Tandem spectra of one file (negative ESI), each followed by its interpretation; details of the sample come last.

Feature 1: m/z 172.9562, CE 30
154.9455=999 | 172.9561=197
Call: The ion is C7H3Cl2O-. May be an in-source fragment. Confidence 0.92. Eluted at 10 s.

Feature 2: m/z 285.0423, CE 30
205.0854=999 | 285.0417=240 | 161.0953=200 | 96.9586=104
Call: The ion is C12H13O6S-. Class: Organic sulfuric acids and derivatives. Confidence 1.00. Eluted at 22 s.
Peak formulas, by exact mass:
96.9586: HO4S-
161.0953: C11H13O-
205.0854: C12H13O3- loss of SO3
285.0417: precursor

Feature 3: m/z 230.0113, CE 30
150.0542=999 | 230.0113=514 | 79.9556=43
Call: Paracetamol sulfate, CC(=O)Nc1ccc(OS(=O)(=O)O)cc1; C8H9NO5S, [M-H]-. No standard was run. Confidence 0.96. Eluted at 22 s.
Peak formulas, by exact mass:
150.0542: C8H8NO2- (piece *Oc1ccc(NC(C)=O)cc1)
230.0113: precursor
Candidates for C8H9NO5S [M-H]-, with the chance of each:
Paracetamol sulfate, CC(=O)Nc1ccc(OS(=O)(=O)O)cc1, p=96%
something else, p=4%

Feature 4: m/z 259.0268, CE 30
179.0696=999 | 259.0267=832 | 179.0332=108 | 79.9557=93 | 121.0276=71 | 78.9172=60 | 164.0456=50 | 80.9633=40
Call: Ion C10H11O6S-, likely [M-H]- of C10H12O6S; structure open. Class: Organic sulfuric acids and derivatives. Confidence 0.99. Eluted at 23 s.
Peak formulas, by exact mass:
179.0332: C9H7O4- loss of CH4O2S
179.0696: C10H11O3- loss of SO3
259.0267: precursor
Candidates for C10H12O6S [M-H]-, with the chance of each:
CC(=O)CCc1ccc(O)c(OS(=O)(=O)O)c1 (in silico), p=13%
CC(=O)CCc1ccc(OS(=O)(=O)O)c(O)c1 (in silico), p=10%
something else, p=77%

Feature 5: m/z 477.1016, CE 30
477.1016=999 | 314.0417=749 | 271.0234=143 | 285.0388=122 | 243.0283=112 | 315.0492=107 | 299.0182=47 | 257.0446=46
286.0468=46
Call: [M-H]- of Isorhamnetin-3-O-glucoside (C22H22O12); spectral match. COc1cc(-c2oc3cc(O)cc(O)c3c(=O)c2OC2OC(CO)C(O)C(O)C2O)ccc1O A positional isomer or stereoisomer could give the same spectrum. (Phenylpropanoids and polyketides > Flavonoids). Eluted at 24 s.
Peak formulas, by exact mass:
243.0283: C13H7O5-
257.0446: C14H9O5-
285.0388: C15H9O6-
314.0417: C16H10O7-•
315.0492: C16H11O7-
477.1016: precursor

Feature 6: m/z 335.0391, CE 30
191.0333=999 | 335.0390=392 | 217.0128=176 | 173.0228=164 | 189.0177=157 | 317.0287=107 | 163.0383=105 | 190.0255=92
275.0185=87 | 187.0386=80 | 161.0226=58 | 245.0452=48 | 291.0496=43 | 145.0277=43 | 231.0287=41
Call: Ion C15H11O9-, likely [M-H]- of C15H12O9; structure open. Confidence 0.99. Eluted at 25 s.
Peak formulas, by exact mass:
145.0277: C9H5O2-
161.0226: C9H5O3-
163.0383: C9H7O3-
187.0386: C11H7O3-
191.0333: C10H7O4-
231.0287: C12H7O5-
245.0452: C13H9O5- loss of C2H2O4
275.0185: C13H7O7- loss of C2H4O2
291.0496: C14H11O7- loss of CO2
317.0287: C15H9O8- loss of H2O
335.0390: precursor

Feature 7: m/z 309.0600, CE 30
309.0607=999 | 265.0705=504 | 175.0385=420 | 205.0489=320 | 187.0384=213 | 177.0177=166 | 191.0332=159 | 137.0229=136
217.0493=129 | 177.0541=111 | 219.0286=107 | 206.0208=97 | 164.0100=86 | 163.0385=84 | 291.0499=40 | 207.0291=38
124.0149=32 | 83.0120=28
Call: Ion C14H13O8-, likely [M-H]- of C14H14O8; structure open. Confidence 0.98. Eluted at 26 s.
Peak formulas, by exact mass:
137.0229: C7H5O3-
163.0385: C9H7O3-
175.0385: C10H7O3-
177.0177: C9H5O4-
177.0541: C10H9O3-
187.0384: C11H7O3-
191.0332: C10H7O4-
205.0489: C11H9O4-
206.0208: C10H6O5-•
207.0291: C10H7O5-
217.0493: C12H9O4- loss of C2H4O4
219.0286: C11H7O5- loss of C3H6O3
265.0705: C13H13O6- loss of CO2
291.0499: C14H11O7- loss of H2O
309.0607: precursor

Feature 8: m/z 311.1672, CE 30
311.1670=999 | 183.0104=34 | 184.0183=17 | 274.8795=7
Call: Ion C17H27O3S-, likely [M-H]- of C17H28O3S; structure open. Class: Benzene and substituted derivatives. Confidence 0.98. Eluted at 43 s.
Peak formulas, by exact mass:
183.0104: C8H7O3S-
184.0183: C8H8O3S-•
311.1670: precursor
Candidates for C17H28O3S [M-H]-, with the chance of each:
4-undecan-2-ylbenzenesulfonic acid, CCCCCCCCCC(C)c1ccc(S(=O)(=O)O)cc1, p=8%
4-undecan-3-ylbenzenesulfonic acid, CCCCCCCCC(CC)c1ccc(S(=O)(=O)O)cc1, p=6%
something else, p=86%

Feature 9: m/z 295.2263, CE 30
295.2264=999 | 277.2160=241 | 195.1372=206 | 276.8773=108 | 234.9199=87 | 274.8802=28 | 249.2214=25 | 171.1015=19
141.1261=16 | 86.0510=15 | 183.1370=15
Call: The ion is C18H31O3-. Confidence 0.90. Eluted at 44 s.
Peak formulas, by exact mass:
171.1015: C9H15O3-
183.1370: C11H19O2-
195.1372: C12H19O2-
249.2214: C17H29O- loss of CH2O2
277.2160: C18H29O2- loss of H2O
295.2264: precursor

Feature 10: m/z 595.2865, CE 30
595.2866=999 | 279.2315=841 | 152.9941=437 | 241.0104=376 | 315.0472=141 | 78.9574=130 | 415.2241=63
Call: Fragments are those of a lysophosphatidylinositol. Mass fits LPI 18:2, C27H49O12P, as [M-H]-. Eluted at 44 s.
Peak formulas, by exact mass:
152.9941: C3H6O5P-
241.0104: C6H10O8P-
279.2315: C18H31O2-
315.0472: C9H16O10P-
415.2241: C21H36O6P-
595.2866: precursor

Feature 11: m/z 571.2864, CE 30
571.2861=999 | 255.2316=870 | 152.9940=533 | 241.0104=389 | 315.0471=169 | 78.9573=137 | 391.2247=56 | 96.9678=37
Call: [M-H]- of LPI 16:0, C25H49O12P (rule-based lipid annotation). Eluted at 45 s.
Peak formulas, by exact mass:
152.9940: C3H6O5P-
241.0104: C6H10O8P-
255.2316: C16H31O2-
315.0471: C9H16O10P-
391.2247: C19H36O6P-
571.2861: precursor

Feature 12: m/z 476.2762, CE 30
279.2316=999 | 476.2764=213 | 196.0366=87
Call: lysophosphatidylethanolamine; LPE 18:2; C23H44NO7P; [M-H]-. Eluted at 71 s.
Peak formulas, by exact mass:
196.0366: C5H11NO5P-
279.2316: C18H31O2-
476.2764: precursor

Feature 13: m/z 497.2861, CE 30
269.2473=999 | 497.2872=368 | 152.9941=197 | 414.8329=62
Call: Level 3: LPG 17:0 | C23H47O9P | [M-H]-. Eluted at 76 s.
Peak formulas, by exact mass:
152.9941: C3H6O5P-
269.2473: C17H33O2-
497.2872: precursor

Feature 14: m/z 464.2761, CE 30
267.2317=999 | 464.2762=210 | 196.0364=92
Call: lysophosphatidylethanolamine; LPE 17:1; C22H44NO7P; [M-H]-. Eluted at 77 s.
Peak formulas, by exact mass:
196.0364: C5H11NO5P-
267.2317: C17H31O2-
464.2762: precursor

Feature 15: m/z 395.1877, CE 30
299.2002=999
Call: The ion is C21H31O5S-. Confidence 0.92. Eluted at 83 s.
Peak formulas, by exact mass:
299.2002: C20H27O2- loss of CH4O3S

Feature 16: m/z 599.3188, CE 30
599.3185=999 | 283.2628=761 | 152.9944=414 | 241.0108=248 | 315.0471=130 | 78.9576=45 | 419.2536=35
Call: Fragments are those of a lysophosphatidylinositol. Mass fits LPI 18:0, C27H53O12P, as [M-H]-. Eluted at 83 s.
Peak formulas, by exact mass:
78.9576: O3P-
152.9944: C3H6O5P-
241.0108: C6H10O8P-
283.2628: C18H35O2-
315.0471: C9H16O10P-
419.2536: C21H40O6P-
599.3185: precursor

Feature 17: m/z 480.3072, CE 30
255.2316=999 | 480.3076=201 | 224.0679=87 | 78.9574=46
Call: The ion is C23H47NO7P-. Class: Glycerophospholipids. Confidence 1.00. Eluted at 84 s.
Peak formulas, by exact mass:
224.0679: C7H15NO5P-
255.2316: C16H31O2-
480.3076: precursor

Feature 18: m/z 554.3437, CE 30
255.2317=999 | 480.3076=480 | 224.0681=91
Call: The ion is C26H53NO9P-. Class: Glycerophospholipids. Confidence 1.00. Eluted at 85 s.
Peak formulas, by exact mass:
224.0681: C7H15NO5P-
255.2317: C16H31O2-
480.3076: C23H47NO7P- loss of C3H6O2

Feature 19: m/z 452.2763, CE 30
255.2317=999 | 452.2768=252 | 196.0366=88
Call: lysophosphatidylethanolamine; LPE 16:0; C21H44NO7P; [M-H]-. Eluted at 87 s.
Peak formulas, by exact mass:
196.0366: C5H11NO5P-
255.2317: C16H31O2-
452.2768: precursor

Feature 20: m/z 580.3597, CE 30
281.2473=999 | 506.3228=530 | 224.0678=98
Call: The ion is C28H55NO9P-. Class: Glycerophospholipids. Confidence 1.00. Eluted at 94 s.
Peak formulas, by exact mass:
224.0678: C7H15NO5P-
281.2473: C18H33O2-
506.3228: C25H49NO7P- loss of C3H6O2

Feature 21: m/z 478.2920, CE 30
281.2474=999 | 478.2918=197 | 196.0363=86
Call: Lipid: LPE 18:1 (C23H46NO7P, [M-H]-). Eluted at 94 s.
Peak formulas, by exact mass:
196.0363: C5H11NO5P-
281.2474: C18H33O2-
478.2918: precursor

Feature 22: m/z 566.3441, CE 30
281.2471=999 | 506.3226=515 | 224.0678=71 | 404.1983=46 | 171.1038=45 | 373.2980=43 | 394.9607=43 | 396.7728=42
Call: Lipid: LPC 18:1 (C26H52NO7P, [M+HCOO]-). Eluted at 95 s.
Peak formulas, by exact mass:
224.0678: C7H15NO5P-
281.2471: C18H33O2-
506.3226: C25H49NO7P- loss of C2H4O2

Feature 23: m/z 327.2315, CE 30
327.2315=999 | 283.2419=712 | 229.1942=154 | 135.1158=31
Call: The ion is C22H31O2-. Class: Fatty Acyls. Confidence 1.00. Eluted at 96 s.
Peak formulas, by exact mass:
229.1942: C17H25- loss of C5H6O2
283.2419: C21H31- loss of CO2
327.2315: precursor

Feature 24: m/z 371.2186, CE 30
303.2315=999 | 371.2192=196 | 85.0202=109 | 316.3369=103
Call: The ion is C21H32NaO4-. This ion alone may not settle the call. Confidence 0.93. Eluted at 109 s.
Peak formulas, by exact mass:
303.2315: C20H31O2- loss of CHNaO2
371.2192: precursor

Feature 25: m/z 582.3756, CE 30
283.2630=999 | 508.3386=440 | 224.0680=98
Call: [M+CH3COO]- of LPC 18:0, C26H54NO7P; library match, given at the level the spectrum supports. Compound class: lysophosphatidylcholine. Eluted at 131 s.
Peak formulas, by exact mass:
224.0680: C7H15NO5P-
283.2630: C18H35O2-
508.3386: C25H51NO7P- loss of C3H6O2

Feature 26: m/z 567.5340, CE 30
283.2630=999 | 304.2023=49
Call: The ion is C36H71O4-. Confidence 0.95. Eluted at 193 s.
Peak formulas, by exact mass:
283.2630: C18H35O2-

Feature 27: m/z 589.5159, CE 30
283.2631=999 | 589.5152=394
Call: The ion is C36H70NaO4-. This ion alone may not settle the call. Confidence 0.93. Eluted at 193 s.
Peak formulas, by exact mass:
283.2631: C18H35O2-
589.5152: precursor

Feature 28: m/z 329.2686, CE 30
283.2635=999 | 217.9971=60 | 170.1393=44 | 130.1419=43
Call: The ion is C19H37O4-. Class: Fatty Acyls. Confidence 1.00. Eluted at 193 s.
Peak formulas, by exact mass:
283.2635: C18H35O2- loss of CH2O2

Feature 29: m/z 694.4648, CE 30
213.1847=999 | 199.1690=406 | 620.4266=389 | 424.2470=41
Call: Fragments are those of a phosphatidylcholine. Mass fits PC 12:0_13:0, C33H66NO8P, as [M+CH3COO]-. Eluted at 213 s.
Peak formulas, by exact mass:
199.1690: C12H23O2-
213.1847: C13H25O2-
620.4266: C32H63NO8P- loss of C3H6O2

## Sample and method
Organism or sample type: Homo sapiens
MS platform: Thermo Q Exactive Plus Orbitrap
This injection: time: time point 6; material: jejunum lumen supernatant; method: CSH, negative mode; factor: Time point 6
Dataset: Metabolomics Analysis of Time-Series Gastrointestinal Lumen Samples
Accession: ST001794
